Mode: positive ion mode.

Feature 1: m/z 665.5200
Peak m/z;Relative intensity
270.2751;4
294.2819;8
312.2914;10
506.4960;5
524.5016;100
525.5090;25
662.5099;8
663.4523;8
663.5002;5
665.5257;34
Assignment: Ion C35H74N2O7P+, likely [M+H]+ of C35H73N2O7P; structure open. Class: Organic phosphoric acids and derivatives. tR 11.1 min.
Peak assignments: 524.5016 = C33H66NO3+; 665.5257 = C35H74N2O7P+ (precursor)

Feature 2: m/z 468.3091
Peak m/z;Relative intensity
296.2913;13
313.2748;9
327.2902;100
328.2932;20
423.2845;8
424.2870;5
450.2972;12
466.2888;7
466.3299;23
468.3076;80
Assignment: Lipid: LPE 17:0 (C22H46NO7P, [M+H]+). Branching and the place of the chain on the backbone are not determined. tR 8.0 min.
Peak assignments: 423.2845 = C21H44O6P+ loss of CH3NO; 450.2972 = C22H45NO6P+ loss of H2O; 468.3076 = C22H47NO7P+ (precursor)

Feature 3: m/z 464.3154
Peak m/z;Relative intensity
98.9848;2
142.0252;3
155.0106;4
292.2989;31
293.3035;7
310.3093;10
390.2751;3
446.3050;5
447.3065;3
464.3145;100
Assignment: Ion C23H47NO6P+, likely [M+H]+ of C23H46NO6P; structure open. Class: Glycerophospholipids. tR 8.0 min.
Peak assignments: 98.9848 = H4O4P+; 142.0252 = C2H9NO4P+; 155.0106 = C3H8O5P+; 292.2989 = C20H38N+; 310.3093 = C20H40NO+; 390.2751 = C20H41NO4P+ loss of C3H6O2; 464.3145 = C23H47NO6P+ (precursor)
Chance of each structure for C23H46NO6P [M+H]+: 14% CCCCCC=CCC=CCCCCCCCCNCCOP(=O)(O)OCC(O)CO (in silico); 86% other

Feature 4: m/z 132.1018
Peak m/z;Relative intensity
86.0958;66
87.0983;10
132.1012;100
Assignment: Ion C6H14NO2+, likely [M+H]+ of C6H13NO2; structure open. Class: Carboxylic acids and derivatives. tR 5.4 min.
Peak assignments: 86.0958 = C5H12N+ loss of CH2O2; 132.1012 = C6H14NO2+ (precursor)
Chance of each structure for C6H13NO2 [M+H]+: 28% Leucine, CC(C)CC(N)C(=O)O; 8% Isoleucine, CCC(C)C(N)C(=O)O; 64% other

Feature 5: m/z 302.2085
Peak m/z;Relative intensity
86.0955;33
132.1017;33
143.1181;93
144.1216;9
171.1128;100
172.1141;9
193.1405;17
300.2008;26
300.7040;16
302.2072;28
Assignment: Ion C14H28N3O4+, likely [M+H]+ of C14H27N3O4; structure open. tR 2.8 min.
Peak assignments: 86.0955 = C5H12N+; 132.1017 = C6H14NO2+; 143.1181 = C7H15N2O+; 171.1128 = C8H15N2O2+; 302.2072 = C14H28N3O4+ (precursor)
Chance of each structure for C14H27N3O4 [M+H]+: 7% Gly-Leu-Ile, CCC(C)C(NC(=O)C(CC(C)C)NC(=O)CN)C(=O)O; 5% Gly-Leu-Leu, CC(C)CC(NC(=O)C(CC(C)C)NC(=O)CN)C(=O)O; 4% CC(C)CC(N)C(=O)NCC(=O)NC(CC(C)C)C(=O)O; 4% Gly-Ile-Leu, CCC(C)C(NC(=O)CN)C(=O)NC(CC(C)C)C(=O)O; 4% Gly-Ile-Ile, CCC(C)C(NC(=O)C(NC(=O)CN)C(C)CC)C(=O)O; 76% other

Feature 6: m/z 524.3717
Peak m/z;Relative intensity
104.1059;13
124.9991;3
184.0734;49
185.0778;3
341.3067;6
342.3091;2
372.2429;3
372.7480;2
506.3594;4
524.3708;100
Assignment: Fragments are those of a lysophosphatidylcholine. Mass fits LPC 18:0, C26H54NO7P, as [M+H]+. The spectrum gives chain length, not branching or attachment site. tR 8.5 min.
Peak assignments: 104.1059 = C5H14NO+; 124.9991 = C2H6O4P+; 184.0734 = C5H15NO4P+; 341.3067 = C24H39N+•; 506.3594 = C26H53NO6P+ loss of H2O; 524.3708 = C26H55NO7P+ (precursor)

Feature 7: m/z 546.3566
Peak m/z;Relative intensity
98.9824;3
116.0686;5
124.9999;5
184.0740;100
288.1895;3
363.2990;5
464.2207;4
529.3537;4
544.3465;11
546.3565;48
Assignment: [M+H]+ of LPC 20:3, C28H52NO7P (rule-based lipid annotation). tR 7.6 min.
Peak assignments: 124.9999 = C2H6O4P+; 546.3565 = C28H53NO7P+ (precursor)

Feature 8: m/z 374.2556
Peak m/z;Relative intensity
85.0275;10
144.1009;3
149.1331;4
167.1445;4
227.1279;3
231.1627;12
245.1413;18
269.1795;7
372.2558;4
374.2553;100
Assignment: Level 3: CAR 12:1;O2 | C19H35NO6 | [M+H]+. Only the carbons, unsaturation and extra oxygens of the chain are known. tR 4.1 min.
Peak assignments: 85.0275 = C4H5O2+; 144.1009 = C7H14NO2+; 227.1279 = C12H19O4+; 374.2553 = C19H36NO6+ (precursor)

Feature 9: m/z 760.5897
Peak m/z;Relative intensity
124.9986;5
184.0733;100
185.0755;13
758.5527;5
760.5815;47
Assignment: Lipid: PC 34:1 (C42H82NO8P, [M+H]+). Sum composition; the individual chains are not resolved. tR 11.7 min.
Peak assignments: 124.9986 = C2H6O4P+; 184.0733 = C5H15NO4P+; 760.5815 = C42H83NO8P+ (precursor)

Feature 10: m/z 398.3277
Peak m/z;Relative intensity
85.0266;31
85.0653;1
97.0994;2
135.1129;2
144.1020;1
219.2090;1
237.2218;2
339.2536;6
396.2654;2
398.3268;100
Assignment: Lipid: CAR 16:1 (C23H43NO4, [M+H]+). tR 7.4 min.
Peak assignments: 144.1020 = C7H14NO2+; 219.2090 = C16H27+; 398.3268 = C23H44NO4+ (precursor)

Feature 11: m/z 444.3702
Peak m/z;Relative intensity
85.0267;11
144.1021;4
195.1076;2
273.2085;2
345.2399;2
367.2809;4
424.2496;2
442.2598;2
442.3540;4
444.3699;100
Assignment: [M+H]+ of CAR 18:0;O, C25H49NO5 (rule-based lipid annotation). tR 6.6 min.
Peak assignments: 144.1021 = C7H14NO2+; 444.3699 = C25H50NO5+ (precursor)

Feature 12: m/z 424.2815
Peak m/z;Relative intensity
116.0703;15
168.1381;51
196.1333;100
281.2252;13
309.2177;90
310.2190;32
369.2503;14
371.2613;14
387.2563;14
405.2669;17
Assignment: Ion C22H38N3O5+, likely [M+H]+ of C22H37N3O5; structure open. tR 4.9 min.
Peak assignments: 116.0703 = C5H10NO2+; 168.1381 = C10H18NO+; 196.1333 = C11H18NO2+; 281.2252 = C21H29+; 309.2177 = C20H27N3+•; 369.2503 = C20H35NO5+•

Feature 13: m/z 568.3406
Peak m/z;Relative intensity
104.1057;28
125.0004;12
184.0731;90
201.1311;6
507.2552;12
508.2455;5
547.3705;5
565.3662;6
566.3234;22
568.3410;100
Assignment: lysophosphatidylcholine; LPC 22:6; C30H50NO7P; [M+H]+. tR 7.4 min.
Peak assignments: 104.1057 = C5H14NO+; 184.0731 = C5H15NO4P+; 568.3410 = C30H51NO7P+ (precursor)

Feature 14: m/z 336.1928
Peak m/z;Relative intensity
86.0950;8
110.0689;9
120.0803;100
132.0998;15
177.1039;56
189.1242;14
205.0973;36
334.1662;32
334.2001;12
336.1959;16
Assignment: Ion C17H26N3O4+, likely [M+H]+ of C17H25N3O4; structure open. tR 3.0 min.
Peak assignments: 120.0803 = C8H10N+; 205.0973 = C11H13N2O2+
Chance of each structure for C17H25N3O4 [M+H]+: 31% Phe-Gly-Leu, CC(C)CC(NC(=O)CNC(=O)C(N)Cc1ccccc1)C(=O)O; 15% Gly-Phe-Leu, CC(C)CC(NC(=O)C(Cc1ccccc1)NC(=O)CN)C(=O)O; 5% Leu-Gly-Phe, CC(C)CC(N)C(=O)NCC(=O)NC(Cc1ccccc1)C(=O)O; 5% Gly-Phe-Ile, CCC(C)C(NC(=O)C(Cc1ccccc1)NC(=O)CN)C(=O)O; 4% Phe-Gly-Ile, CCC(C)C(NC(=O)CNC(=O)C(N)Cc1ccccc1)C(=O)O; 40% other

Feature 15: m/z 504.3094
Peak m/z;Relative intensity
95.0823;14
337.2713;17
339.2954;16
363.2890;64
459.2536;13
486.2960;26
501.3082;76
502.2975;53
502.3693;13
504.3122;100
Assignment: Lipid: LPE 20:3 (C25H46NO7P, [M+H]+). tR 7.6 min.
Peak assignments: 337.2713 = C21H37O3+; 363.2890 = C23H39O3+; 486.2960 = C25H45NO6P+ loss of H2O; 504.3122 = C25H47NO7P+ (precursor)

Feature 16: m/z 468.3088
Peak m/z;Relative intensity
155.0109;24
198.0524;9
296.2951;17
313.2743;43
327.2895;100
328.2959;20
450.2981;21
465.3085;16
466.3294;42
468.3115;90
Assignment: [M+H]+ of LPE 17:0, C22H46NO7P (rule-based lipid annotation). Branching and the place of the chain on the backbone are not determined. tR 8.0 min.
Peak assignments: 198.0524 = C5H13NO5P+; 327.2895 = C20H39O3+; 450.2981 = C22H45NO6P+ loss of H2O; 468.3115 = C22H47NO7P+ (precursor)

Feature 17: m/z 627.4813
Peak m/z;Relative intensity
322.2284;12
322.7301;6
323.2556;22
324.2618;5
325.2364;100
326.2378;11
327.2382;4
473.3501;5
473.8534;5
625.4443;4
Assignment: Ion formula C34H68NaO8+; adduct and structure open. Class: Glycerolipids. tR 8.6 min.
Peak assignments: 325.2364 = C19H33O4+

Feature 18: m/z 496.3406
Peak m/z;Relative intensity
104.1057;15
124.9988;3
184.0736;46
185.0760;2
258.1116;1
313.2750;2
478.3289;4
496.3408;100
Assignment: [M+H]+ of LPC 16:0, C24H50NO7P (rule-based lipid annotation). tR 7.6 min.
Peak assignments: 104.1057 = C5H14NO+; 124.9988 = C2H6O4P+; 184.0736 = C5H15NO4P+; 478.3289 = C24H49NO6P+ loss of H2O; 496.3408 = C24H51NO7P+ (precursor)

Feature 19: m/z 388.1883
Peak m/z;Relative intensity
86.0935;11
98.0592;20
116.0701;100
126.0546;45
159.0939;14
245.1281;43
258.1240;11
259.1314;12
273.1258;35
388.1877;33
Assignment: Ion C20H26N3O5+, likely [M+H]+ of C20H25N3O5; structure open. Class: Carboxylic acids and derivatives. tR 3.3 min.
Peak assignments: 98.0592 = C5H8NO+; 116.0701 = C5H10NO2+; 126.0546 = C6H8NO2+; 245.1281 = C14H17N2O2+; 258.1240 = C16H18O3+•; 259.1314 = C16H19O3+; 273.1258 = C18H15N3+•; 388.1877 = C20H26N3O5+ (precursor)
Chance of each structure for C20H25N3O5 [M+H]+: 20% O=CN1CCCC1C(=O)NC(Cc1ccccc1)C(=O)N1CCCC1C(=O)O (in silico); 80% other

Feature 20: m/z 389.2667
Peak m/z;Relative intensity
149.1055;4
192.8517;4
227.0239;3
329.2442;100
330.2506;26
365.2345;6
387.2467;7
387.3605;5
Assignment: Ion C22H38NaO4+, likely [M+Na]+ of C22H38O4; structure open. Class: Prenol lipids. tR 10.8 min.
Peak assignments: 329.2442 = C20H34NaO2+ loss of C2H4O2
Chance of each structure for C22H38O4 [M+Na]+: 31% CC(=O)OC1(C)CCC2C(C)(C)CCCC2(C)C1CCC(C)CC(=O)O; 6% CC(=O)OC(C)CCC1C(C)(OC(C)=O)CCC2C(C)(C)CCCC21C; 63% other

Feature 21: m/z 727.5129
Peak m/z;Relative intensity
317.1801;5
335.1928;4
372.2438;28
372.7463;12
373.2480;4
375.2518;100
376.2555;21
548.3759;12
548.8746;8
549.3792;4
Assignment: Ion formula C42H72NaO8+; adduct and structure open. tR 8.6 min.
Peak assignments: 372.2438 = C27H32O+•; 375.2518 = C23H35O4+

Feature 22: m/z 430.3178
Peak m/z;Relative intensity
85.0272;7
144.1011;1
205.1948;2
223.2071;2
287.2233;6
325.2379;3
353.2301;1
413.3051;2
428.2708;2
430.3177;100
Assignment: Lipid: CAR 16:1;O2 (C23H43NO6, [M+H]+). tR 5.7 min.
Peak assignments: 85.0272 = C4H5O2+; 144.1011 = C7H14NO2+; 205.1948 = C15H25+; 325.2379 = C22H31NO+•; 353.2301 = C20H33O5+ loss of C3H11NO; 430.3177 = C23H44NO6+ (precursor)

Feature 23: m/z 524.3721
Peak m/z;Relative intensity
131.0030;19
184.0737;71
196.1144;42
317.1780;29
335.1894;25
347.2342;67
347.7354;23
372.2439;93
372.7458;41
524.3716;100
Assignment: [M+H]+ of LPC 18:0, C26H54NO7P (rule-based lipid annotation). tR 8.6 min.
Peak assignments: 347.2342 = C18H36O4P+; 524.3716 = C26H55NO7P+ (precursor)

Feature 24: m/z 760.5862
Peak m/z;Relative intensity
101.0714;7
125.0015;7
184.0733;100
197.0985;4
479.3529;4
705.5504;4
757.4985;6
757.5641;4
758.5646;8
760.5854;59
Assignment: Lipid: PC 34:1 (C42H82NO8P, [M+H]+). Only the total of carbons and double bonds is known. tR 11.6 min.
Peak assignments: 184.0733 = C5H15NO4P+; 760.5854 = C42H83NO8P+ (precursor)

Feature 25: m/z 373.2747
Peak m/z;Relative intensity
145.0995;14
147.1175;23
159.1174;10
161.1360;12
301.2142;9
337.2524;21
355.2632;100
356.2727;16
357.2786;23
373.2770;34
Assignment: Ion formula C24H37O3+; adduct and structure open. Class: Steroids and steroid derivatives. May be an in-source fragment. tR 5.8 min.
Peak assignments: 301.2142 = C20H29O2+ loss of C4H8O; 337.2524 = C24H33O+ loss of 2 H2O; 355.2632 = C24H35O2+ loss of H2O

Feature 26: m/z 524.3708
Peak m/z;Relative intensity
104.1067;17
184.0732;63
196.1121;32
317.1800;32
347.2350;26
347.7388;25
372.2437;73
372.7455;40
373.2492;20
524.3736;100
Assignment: lysophosphatidylcholine; LPC 18:0; C26H54NO7P; [M+H]+. tR 8.6 min.
Peak assignments: 104.1067 = C5H14NO+; 184.0732 = C5H15NO4P+; 196.1121 = C14H14N+; 524.3736 = C26H55NO7P+ (precursor)

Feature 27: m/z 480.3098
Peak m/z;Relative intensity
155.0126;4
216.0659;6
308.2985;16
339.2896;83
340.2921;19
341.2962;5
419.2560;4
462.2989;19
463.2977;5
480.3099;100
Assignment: Fragments are those of a lysophosphatidylethanolamine. Mass fits LPE 18:1, C23H46NO7P, as [M+H]+. tR 7.8 min.

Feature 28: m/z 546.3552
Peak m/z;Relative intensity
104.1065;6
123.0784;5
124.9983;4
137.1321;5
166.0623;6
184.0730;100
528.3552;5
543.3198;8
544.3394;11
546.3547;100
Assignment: Fragments are those of a lysophosphatidylcholine. Mass fits LPC 20:3, C28H52NO7P, as [M+H]+. tR 7.7 min.
Peak assignments: 104.1065 = C5H14NO+; 137.1321 = C10H17+; 166.0623 = C5H13NO3P+; 184.0730 = C5H15NO4P+; 546.3547 = C28H53NO7P+ (precursor)

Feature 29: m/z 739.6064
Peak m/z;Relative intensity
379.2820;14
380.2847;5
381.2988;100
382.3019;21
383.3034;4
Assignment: Ion formula C42H84NaO8+; adduct and structure open. Class: Glycerolipids. tR 10.6 min.
Peak assignments: 381.2988 = C23H41O4+

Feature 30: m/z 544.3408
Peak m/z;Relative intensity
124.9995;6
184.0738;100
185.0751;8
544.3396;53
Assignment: [M+H]+ of LPC 20:4, C28H50NO7P (rule-based lipid annotation). tR 7.2 min.
Peak assignments: 124.9995 = C2H6O4P+; 544.3396 = C28H51NO7P+ (precursor)

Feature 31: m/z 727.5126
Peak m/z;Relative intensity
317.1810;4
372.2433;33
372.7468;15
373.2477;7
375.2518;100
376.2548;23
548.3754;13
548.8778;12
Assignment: Ion formula C42H72NaO8+; adduct and structure open. tR 8.7 min.
Peak assignments: 372.2433 = C27H32O+•; 375.2518 = C23H35O4+

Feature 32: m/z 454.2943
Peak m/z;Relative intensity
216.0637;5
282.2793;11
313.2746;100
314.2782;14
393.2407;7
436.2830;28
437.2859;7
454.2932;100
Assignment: [M+H]+ of LPE 16:0, C21H44NO7P (rule-based lipid annotation). tR 7.5 min.

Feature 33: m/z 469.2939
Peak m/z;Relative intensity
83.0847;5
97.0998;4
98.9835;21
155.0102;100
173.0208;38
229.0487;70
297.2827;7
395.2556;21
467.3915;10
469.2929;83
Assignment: [M+H]+ of LPG O-16:1, C22H45O8P. tR 8.3 min.
Peak assignments: 83.0847 = C6H11+; 98.9835 = H4O4P+; 155.0102 = C3H8O5P+; 173.0208 = C3H10O6P+; 395.2556 = C19H40O6P+ loss of C3H6O2; 469.2929 = C22H46O8P+ (precursor)

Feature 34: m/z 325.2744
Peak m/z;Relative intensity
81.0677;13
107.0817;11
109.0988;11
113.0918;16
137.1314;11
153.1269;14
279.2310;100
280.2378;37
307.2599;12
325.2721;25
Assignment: Ion formula C20H37O3+; adduct and structure open. tR 7.7 min.
Peak assignments: 137.1314 = C10H17+; 153.1269 = C10H17O+; 279.2310 = C18H31O2+ loss of C2H6O; 325.2721 = C20H37O3+ (precursor)

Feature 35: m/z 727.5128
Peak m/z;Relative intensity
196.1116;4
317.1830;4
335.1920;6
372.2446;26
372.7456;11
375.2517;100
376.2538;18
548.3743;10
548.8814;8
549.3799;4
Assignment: Ion formula C42H72NaO8+; adduct and structure open. tR 8.6 min.
Peak assignments: 372.2446 = C27H32O+•; 375.2517 = C23H35O4+

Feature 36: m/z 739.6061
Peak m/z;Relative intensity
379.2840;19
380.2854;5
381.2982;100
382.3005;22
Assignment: Ion formula C42H84NaO8+; adduct and structure open. Class: Glycerolipids. tR 10.5 min.
Peak assignments: 379.2840 = C23H39O4+; 381.2982 = C23H41O4+

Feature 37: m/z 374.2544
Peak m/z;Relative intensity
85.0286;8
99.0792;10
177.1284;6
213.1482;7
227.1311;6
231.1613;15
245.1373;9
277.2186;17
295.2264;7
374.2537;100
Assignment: Lipid: CAR 12:1;O2 (C19H35NO6, [M+H]+). tR 4.1 min.
Peak assignments: 85.0286 = C4H5O2+; 99.0792 = C6H11O+; 213.1482 = C12H21O3+; 245.1373 = C12H21O5+; 295.2264 = C18H31O3+ loss of CH5NO3; 374.2537 = C19H36NO6+ (precursor)

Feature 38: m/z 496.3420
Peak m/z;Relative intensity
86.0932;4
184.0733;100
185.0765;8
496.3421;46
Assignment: Ion formula C24H51NO7P+; adduct and structure open. Class: Glycerophospholipids. tR 7.4 min.
Peak assignments: 184.0733 = C5H15NO4P+; 496.3421 = C24H51NO7P+ (precursor)

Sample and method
Sample origin: Mus musculus
MS platform: maXis
Preparation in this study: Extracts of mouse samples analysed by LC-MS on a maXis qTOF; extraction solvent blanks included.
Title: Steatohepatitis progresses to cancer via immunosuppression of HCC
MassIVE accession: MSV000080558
